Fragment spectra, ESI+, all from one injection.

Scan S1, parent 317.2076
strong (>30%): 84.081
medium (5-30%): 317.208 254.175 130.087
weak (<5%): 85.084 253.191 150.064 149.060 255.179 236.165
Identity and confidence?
Fragments: 254.175 C14H24NO3+, 253.191 C14H25N2O2+, 130.087 C6H12NO2+, 84.081 C5H10N+. Ion C15H29N2O5+, likely [M+H]+ of C15H28N2O5; structure open. RT = 2.2 min.
Possible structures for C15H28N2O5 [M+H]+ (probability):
- 9-[[(5S)-5-amino-5-carboxypentyl]amino]-9-oxononanoic acid, NC(CCCCNC(=O)CCCCCCCC(=O)O)C(=O)O 0.34
- 9-[[(1S)-5-amino-1-carboxypentyl]amino]-9-oxononanoic acid, NCCCCC(NC(=O)CCCCCCCC(=O)O)C(=O)O (in silico) 0.13
- none of these 0.53

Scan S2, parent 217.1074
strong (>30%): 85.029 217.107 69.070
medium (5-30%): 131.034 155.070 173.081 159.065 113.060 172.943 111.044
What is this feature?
Composition C10H17O5+; not identified further. RT = 2.0 min

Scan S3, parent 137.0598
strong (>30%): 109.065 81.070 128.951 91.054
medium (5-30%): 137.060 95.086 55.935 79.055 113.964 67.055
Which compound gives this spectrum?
Assigned ions: 109.065 C7H9O+, 81.070 C6H9+. Composition C8H9O2+; not identified further. RT = 2.1 min

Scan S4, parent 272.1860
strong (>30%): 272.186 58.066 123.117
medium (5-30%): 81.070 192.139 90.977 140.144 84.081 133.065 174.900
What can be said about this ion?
Assigned ions: 192.139 C12H18NO+, 140.144 C9H18N+, 123.117 C9H15+, 84.081 C5H10N+, 81.070 C6H9+, 58.066 C3H8N+. Ion C14H26NO4+, likely [M+H]+ of C14H25NO4; structure open. Likely class: Fatty Acyls. RT = 2.0 min.
Possible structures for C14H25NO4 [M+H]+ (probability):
- COC(=O)CCC(=O)OC1CC(C)(C)NC(C)(C)C1 0.25
- CC1(C)CC(OC(=O)CCCC(=O)O)CC(C)(C)N1 0.23
- CC(CC(=O)OC1CC(C)(C)NC(C)(C)C1)C(=O)O 0.04
- none of these 0.48

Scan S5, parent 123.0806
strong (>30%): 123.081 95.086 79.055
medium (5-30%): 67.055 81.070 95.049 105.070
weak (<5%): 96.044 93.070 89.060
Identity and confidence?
Main product ions: 95.086 C7H11+, 81.070 C6H9+, 79.055 C6H7+, 67.055 C5H7+. Composition C8H11O+; not identified further. RT = 2.1 min

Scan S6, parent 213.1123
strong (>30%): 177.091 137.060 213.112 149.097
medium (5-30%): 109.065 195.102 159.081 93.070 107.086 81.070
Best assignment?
Main product ions: 177.091 C11H13O2+, 137.060 C8H9O2+. Composition C11H17O4+; not identified further. RT = 2.1 min

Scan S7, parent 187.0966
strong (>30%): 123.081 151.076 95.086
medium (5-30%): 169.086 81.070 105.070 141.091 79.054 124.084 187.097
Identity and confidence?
Assigned ions: 151.076 C9H11O2+, 123.081 C8H11O+, 95.086 C7H11+. Composition C9H15O4+; not identified further. RT = 2.1 min

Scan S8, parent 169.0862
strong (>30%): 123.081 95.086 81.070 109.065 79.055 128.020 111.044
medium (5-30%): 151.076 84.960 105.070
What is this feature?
Peaks explained: 123.081 C8H11O+, 95.086 C7H11+, 81.070 C6H9+. Composition C9H13O3+; not identified further. May be an in-source fragment. RT = 1.7 min

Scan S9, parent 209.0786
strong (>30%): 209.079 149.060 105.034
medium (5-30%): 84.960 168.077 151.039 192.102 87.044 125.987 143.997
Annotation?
Composition C9H14NaO4+; not identified further. This ion alone may not settle the call. RT = 2.3 min

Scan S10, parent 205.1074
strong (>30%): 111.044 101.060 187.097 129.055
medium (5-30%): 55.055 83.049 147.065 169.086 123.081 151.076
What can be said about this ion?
Main product ions: 187.097 C9H15O4+, 129.055 C6H9O3+, 111.044 C6H7O2+, 101.060 C5H9O2+, 83.049 C5H7O+, 55.055 C4H7+. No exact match. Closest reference: adipic acid, O=C(O)CCCCC(=O)O ([M+H]+ 147.0652), shifted by +58.0419 (+C3H6O). Likely C9H16O5, observed as [M+H]+. The scaffold is a hypothesis. RT = 2.2 min

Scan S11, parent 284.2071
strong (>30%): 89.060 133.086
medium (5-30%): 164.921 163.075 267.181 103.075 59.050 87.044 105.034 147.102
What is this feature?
Assigned ions: 267.181 C12H27O6+, 133.086 C6H13O3+, 89.060 C4H9O2+. Ion C12H30NO6+, likely [M+NH4]+ of C12H26O6; structure open. Likely class: Organooxygen compounds. RT = 2.2 min.
Possible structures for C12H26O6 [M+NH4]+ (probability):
- CC(CO)OCC(C)OCCOCCOCCO (in silico) 0.05
- CC(O)COC(C)COCCOCCOCCO (in silico) 0.05
- COCCOCCOCCOCCOC(C)CO 0.03
- none of these 0.87

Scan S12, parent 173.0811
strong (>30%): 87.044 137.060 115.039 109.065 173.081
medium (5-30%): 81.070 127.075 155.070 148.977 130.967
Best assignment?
Peaks explained: 137.060 C8H9O2+, 115.039 C5H7O3+, 109.065 C7H9O+, 87.044 C4H7O2+. Composition C8H13O4+; not identified further. RT = 1.4 min

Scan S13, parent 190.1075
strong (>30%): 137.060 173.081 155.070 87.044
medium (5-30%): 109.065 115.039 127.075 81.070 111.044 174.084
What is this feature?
Assigned ions: 173.081 C8H13O4+, 155.070 C8H11O3+, 137.060 C8H9O2+, 115.039 C5H7O3+, 109.065 C7H9O+, 87.044 C4H7O2+. Composition C8H16NO4+; not identified further. RT = 1.4 min

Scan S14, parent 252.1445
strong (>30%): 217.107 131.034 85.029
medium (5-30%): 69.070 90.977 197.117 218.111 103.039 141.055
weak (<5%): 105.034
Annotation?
Fragment formulas: 217.107 C10H17O5+, 131.034 C5H7O4+. Ion C10H22NO6+, likely [M+NH4]+ of C10H18O6; structure open. RT = 2.0 min

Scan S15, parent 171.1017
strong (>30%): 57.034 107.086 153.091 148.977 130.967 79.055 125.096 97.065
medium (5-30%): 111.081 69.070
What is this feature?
Assigned ions: 107.086 C8H11+, 57.034 C3H5O+. Ion C9H15O3+, likely [M+H]+ of C9H14O3; structure open. RT = 1.9 min

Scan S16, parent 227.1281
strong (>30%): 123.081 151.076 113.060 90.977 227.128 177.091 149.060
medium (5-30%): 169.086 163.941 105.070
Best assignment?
Assigned ions: 151.076 C9H11O2+, 123.081 C8H11O+. Composition C12H19O4+; not identified further. RT = 2.3 min

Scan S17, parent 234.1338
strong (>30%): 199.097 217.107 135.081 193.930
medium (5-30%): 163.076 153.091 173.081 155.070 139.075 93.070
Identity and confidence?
Fragment formulas: 217.107 C10H17O5+, 199.097 C10H15O4+. Composition C10H20NO5+; not identified further. RT = 1.2 min

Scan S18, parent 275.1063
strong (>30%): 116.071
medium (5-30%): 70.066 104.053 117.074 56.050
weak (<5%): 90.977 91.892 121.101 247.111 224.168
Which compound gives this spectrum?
Assigned ions: 116.071 C5H10NO2+, 104.053 C4H10NS+, 70.066 C4H8N+. Ion C11H19N2O4S+, likely [M+H]+ of C11H18N2O4S; structure open. Likely class: Carboxylic acids and derivatives. RT = 2.2 min.
Possible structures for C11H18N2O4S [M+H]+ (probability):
- CSCCC(NC=O)C(=O)N1CCCC1C(=O)O (in silico) 0.23
- none of these 0.77

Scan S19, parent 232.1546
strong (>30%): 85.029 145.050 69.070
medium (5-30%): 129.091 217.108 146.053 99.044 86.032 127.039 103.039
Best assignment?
Fragments: 145.050 C6H9O4+, 85.029 C4H5O2+. Composition C11H22NO4+; not identified further. RT = 2.3 min

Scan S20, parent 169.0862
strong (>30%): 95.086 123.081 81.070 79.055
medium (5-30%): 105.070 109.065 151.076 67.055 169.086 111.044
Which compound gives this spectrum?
Main product ions: 123.081 C8H11O+, 95.086 C7H11+, 81.070 C6H9+, 79.055 C6H7+. Composition C9H13O3+; not identified further. RT = 2.3 min

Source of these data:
Species: Mus musculus
Acquired on: Q Exactive
Preparation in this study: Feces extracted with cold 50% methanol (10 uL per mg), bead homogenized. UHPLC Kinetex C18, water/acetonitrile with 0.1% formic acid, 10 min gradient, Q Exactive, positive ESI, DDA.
Material: serum
Method: C18 positive mode DDA Q Exactive
Title: Maternal Infant Mouse Antibiotics
MassIVE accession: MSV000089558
